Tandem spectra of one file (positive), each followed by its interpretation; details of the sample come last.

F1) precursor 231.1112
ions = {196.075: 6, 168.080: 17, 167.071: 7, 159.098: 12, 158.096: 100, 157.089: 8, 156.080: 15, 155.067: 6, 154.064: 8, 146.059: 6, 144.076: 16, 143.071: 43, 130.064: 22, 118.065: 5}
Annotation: Neutral formula C13H14N2O2 ([M+H]+); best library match Tetrahydroharman-3-carboxylic acid, SMILES CC1NC(C(=O)O)Cc2c1[nH]c1ccccc21. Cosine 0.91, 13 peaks. Observed at 1.9 min.
Peak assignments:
118.065 C8H8N+
130.064 C9H8N+ indolylmethyl (quinolinium)
146.059 C9H8NO+
154.064 C11H8N+
156.080 C11H10N+
158.096 C11H12N+
168.080 C12H10N+
196.075 C13H10NO+

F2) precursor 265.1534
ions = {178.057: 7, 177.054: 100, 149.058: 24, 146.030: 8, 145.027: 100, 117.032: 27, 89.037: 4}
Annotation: C14H20N2O3, seen as [M+H]+. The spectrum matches Feruloylputrescine, COc1cc(C=CC(=O)NCCCCN)ccc1O (MSI level 2). Observed at 2.0 min.
Peak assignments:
89.037 C7H5+
117.032 C8H5O+
145.027 C9H5O2+
149.058 C9H9O2+
177.054 C10H9O3+ feruloyl acylium

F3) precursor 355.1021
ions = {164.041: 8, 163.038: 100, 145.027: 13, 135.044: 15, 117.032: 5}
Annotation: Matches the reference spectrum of Chlorogenic Acid. Formula C16H18O9, ion [M+H]+, structure O=C(C=Cc1ccc(O)c(O)c1)OC1CC(O)(C(=O)O)CC(O)C1O. The isomer Cryptochlorogenic acid (O=C(C=Cc1ccc(O)c(O)c1)OC1C(O)CC(O)(C(=O)O)CC1O) fits about as well. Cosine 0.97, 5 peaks. Observed at 2.2 min.
Peak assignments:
117.032 C8H5O+
135.044 C8H7O2+
145.027 C9H5O2+
163.038 C9H7O3+

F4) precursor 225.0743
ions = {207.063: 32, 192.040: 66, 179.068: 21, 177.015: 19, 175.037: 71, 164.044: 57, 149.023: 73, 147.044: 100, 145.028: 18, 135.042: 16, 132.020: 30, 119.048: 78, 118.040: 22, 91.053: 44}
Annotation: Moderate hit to Sinapic acid, COc1cc(C=CC(=O)O)cc(OC)c1O; C11H12O5 as [M+H]+. The formula is firmer than the structure. Compound class: Phenylpropanoids and polyketides > Cinnamic acids and derivatives. Observed at 2.9 min.
Peak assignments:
91.053 C7H7+
119.048 C8H7O+
135.042 C8H7O2+
145.028 C9H5O2+
147.044 C9H7O2+
149.023 C8H5O3+
175.037 C10H7O3+
177.015 C9H5O4+
179.068 C10H11O3+
207.063 C11H11O4+

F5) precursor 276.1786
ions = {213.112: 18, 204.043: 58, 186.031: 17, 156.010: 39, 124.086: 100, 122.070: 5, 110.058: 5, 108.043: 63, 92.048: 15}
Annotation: Unassigned. Observed at 3.0 min.

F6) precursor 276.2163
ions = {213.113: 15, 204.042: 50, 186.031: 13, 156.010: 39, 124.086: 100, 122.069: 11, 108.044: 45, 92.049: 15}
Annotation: Unknown. Observed at 3.1 min.

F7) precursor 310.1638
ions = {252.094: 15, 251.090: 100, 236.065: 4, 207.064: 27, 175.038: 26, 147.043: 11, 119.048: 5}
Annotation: C16H24NO5, seen as [M]+. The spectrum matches Sinapine, COc1cc(C=CC(=O)OCC[N+](C)(C)C)cc(OC)c1O (MSI level 2). Observed at 3.1 min.
Peak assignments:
119.048 C8H7O+
147.043 C9H7O2+ coumaroyl acylium
207.064 C11H11O4+
251.090 C13H15O5+

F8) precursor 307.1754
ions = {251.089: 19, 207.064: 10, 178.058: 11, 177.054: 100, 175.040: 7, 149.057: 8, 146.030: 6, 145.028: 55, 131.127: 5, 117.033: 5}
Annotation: C15H22N4O3, [M+H]+: Feruloyl agmatine or an isomer (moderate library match). COc1cc(C=CC(=O)NCCCCN=C(N)N)ccc1O. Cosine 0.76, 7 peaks. Observed at 3.2 min.
Peak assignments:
117.033 C8H5O+
131.127 C5H15N4+
145.028 C9H5O2+
149.057 C9H9O2+
177.054 C10H9O3+

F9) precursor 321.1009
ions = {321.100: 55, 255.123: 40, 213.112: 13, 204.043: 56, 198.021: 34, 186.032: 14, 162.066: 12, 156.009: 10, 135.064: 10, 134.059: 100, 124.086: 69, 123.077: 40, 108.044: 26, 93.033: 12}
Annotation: Level 2: N4-Acetylsulfamethazine | C14H16N4O3S | [M+H]+ | CC(=O)Nc1ccc(S(=O)(=O)Nc2nc(C)cc(C)n2)cc1 A positional isomer or stereoisomer could give the same spectrum. Observed at 3.4 min.
Peak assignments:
124.086 C6H10N3+
134.059 C8H8NO+
162.066 C8H8N3O+
186.032 C6H8N3O2S+
198.021 C8H8NO3S+
204.043 C6H10N3O3S+
213.112 C12H13N4+
255.123 C14H15N4O+
321.100 C14H17N4O3S+ precursor

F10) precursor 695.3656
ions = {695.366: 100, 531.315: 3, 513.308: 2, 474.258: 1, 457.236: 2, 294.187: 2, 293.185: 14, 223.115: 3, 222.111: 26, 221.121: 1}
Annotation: C37H51N4O9+; most likely C37H50N4O9 as [M+H]+. No structure assigned. Class: Phenols. Observed at 3.7 min.
Candidates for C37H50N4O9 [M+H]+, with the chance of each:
NCCCN(CCCCN(CCCNC(=O)CCc1ccc(O)c(O)c1)C(=O)CCc1ccc(O)c(O)c1)C(=O)CCc1ccc(O)c(O)c1 (19%)
O=C(CCc1ccc(O)c(O)c1)NCCCNCCCCN(CCCNC(=O)CCc1ccc(O)c(O)c1)C(=O)CCc1ccc(O)c(O)c1 (in silico) (19%)
other (62%)
Peak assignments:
221.121 C7H17N4O4+
222.111 C12H16NO3+
695.366 C37H51N4O9+ precursor

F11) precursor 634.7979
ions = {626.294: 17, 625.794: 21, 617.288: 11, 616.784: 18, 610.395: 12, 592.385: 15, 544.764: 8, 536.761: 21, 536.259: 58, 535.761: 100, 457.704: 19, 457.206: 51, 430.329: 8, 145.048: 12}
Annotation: Unassigned. Observed at 3.8 min.

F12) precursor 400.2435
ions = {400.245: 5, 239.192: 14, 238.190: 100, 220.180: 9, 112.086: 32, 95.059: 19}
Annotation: C19H34N3O6+; most likely C19H33N3O6 as [M+H]+. No structure assigned. Observed at 3.9 min.
Candidates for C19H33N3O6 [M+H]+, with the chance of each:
CCCCCCCC(=O)NCCc1cncn1C1OC(CO)C(O)C(O)C1O (in silico) (18%)
other (82%)
Peak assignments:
95.059 C5H7N2+
112.086 C5H10N3+
220.180 C13H22N3+
238.190 C13H24N3O+
400.245 C19H34N3O6+ precursor

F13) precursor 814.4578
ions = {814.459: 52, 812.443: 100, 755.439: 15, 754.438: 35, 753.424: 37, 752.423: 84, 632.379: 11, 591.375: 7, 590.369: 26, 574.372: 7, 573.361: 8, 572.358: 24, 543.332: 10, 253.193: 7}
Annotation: Unassigned. Observed at 4.0 min.

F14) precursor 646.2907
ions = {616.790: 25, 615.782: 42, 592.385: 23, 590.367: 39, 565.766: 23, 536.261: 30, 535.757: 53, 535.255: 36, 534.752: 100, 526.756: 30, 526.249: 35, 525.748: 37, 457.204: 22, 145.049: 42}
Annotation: Unknown. Observed at 4.0 min.

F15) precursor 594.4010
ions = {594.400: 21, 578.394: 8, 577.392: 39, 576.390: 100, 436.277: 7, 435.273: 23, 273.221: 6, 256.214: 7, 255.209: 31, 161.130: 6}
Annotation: C33H56NO8+; most likely C33H55NO8 as [M+H]+. No structure assigned. Class: Steroids and steroid derivatives. Observed at 4.1 min.
Candidates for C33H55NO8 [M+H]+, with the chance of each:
CC1CNC2(OC3CC4C5CCC6CC(OC7OC(CO)C(O)C(O)C7O)CCC6(C)C5CCC4(C)C3C2C)C(O)C1 (in silico) (18%)
other (82%)
Peak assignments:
161.130 C12H17+
255.209 C19H27+
273.221 C19H29O+
435.273 C25H39O6+
576.390 C33H54NO7+
594.400 C33H56NO8+ precursor

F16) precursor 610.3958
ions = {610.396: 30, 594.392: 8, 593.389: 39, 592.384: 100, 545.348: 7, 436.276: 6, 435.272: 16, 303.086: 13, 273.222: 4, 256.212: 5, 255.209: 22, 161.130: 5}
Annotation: C33H56NO9+; most likely C33H55NO9 as [M+H]+. No structure assigned. Class: Steroids and steroid derivatives. Observed at 4.1 min.
Candidates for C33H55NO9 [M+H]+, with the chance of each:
CC1C2C(CC3C4CCC5CC(OC6OC(CO)C(O)C(O)C6O)CCC5(C)C4CCC32C)OC12NCC(CO)CC2O (in silico) (18%)
other (82%)
Peak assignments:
161.130 C12H17+
255.209 C19H27+
273.222 C19H29O+
435.272 C25H39O6+
545.348 C32H49O7+
592.384 C33H54NO8+
610.396 C33H56NO9+ precursor

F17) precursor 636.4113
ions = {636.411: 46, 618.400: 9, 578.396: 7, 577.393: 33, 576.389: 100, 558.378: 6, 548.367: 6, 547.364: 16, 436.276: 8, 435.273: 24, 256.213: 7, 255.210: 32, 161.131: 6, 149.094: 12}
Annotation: C35H58NO9+; most likely C35H57NO9 as [M+H]+. No structure assigned. Class: Steroids and steroid derivatives. Observed at 4.3 min.
Candidates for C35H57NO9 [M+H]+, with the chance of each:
CC(=O)OC1CC(C)CNC12OC1CC3C4CCC5CC(OC6OC(CO)C(O)C(O)C6O)CCC5(C)C4CCC3(C)C1C2C (in silico) (19%)
other (81%)
Peak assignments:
149.094 C10H13O+
161.131 C12H17+
255.210 C19H27+
435.273 C25H39O6+
547.364 C32H51O7+
558.378 C33H52NO6+
576.389 C33H54NO7+
618.400 C35H56NO8+
636.411 C35H58NO9+ precursor

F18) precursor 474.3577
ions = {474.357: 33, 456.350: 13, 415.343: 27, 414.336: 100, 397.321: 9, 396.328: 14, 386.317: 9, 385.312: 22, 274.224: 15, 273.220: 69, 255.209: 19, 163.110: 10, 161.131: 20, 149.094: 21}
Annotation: Ion formula C29H48NO4+; adduct and structure open. Class: Steroids and steroid derivatives. Observed at 4.3 min.
Peak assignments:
149.094 C10H13O+
161.131 C12H17+
163.110 C11H15O+
255.209 C19H27+
273.220 C19H29O+
414.336 C27H44NO2+
474.357 C29H48NO4+ precursor

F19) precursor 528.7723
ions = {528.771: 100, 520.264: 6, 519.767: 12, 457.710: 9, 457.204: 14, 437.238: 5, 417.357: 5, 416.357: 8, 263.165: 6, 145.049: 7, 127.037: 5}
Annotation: Not annotated. Observed at 4.6 min.

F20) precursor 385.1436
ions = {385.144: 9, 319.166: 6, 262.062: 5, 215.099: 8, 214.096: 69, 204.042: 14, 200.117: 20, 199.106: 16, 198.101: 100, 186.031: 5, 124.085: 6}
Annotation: C18H21N6O2S+; most likely C18H20N6O2S as [M+H]+. No structure assigned. Class: Benzene and substituted derivatives. Observed at 4.9 min.
Candidates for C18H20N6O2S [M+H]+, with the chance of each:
Cc1cc(C)nc(Nc2ccc(S(=O)(=O)Nc3nc(C)cc(C)n3)cc2)n1 (in silico) (23%)
other (77%)
Peak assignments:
124.085 C6H10N3+
200.117 C12H14N3+
214.096 C12H12N3O+
262.062 C12H12N3O2S+
319.166 C18H19N6+
385.144 C18H21N6O2S+ precursor

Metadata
Source given for the study: food metagenome
MS platform: maXis
Extract: ethanol
Method: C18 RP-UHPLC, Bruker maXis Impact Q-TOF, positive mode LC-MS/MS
Material: food and beverage
Data set: Global Foodomics dataset 3500
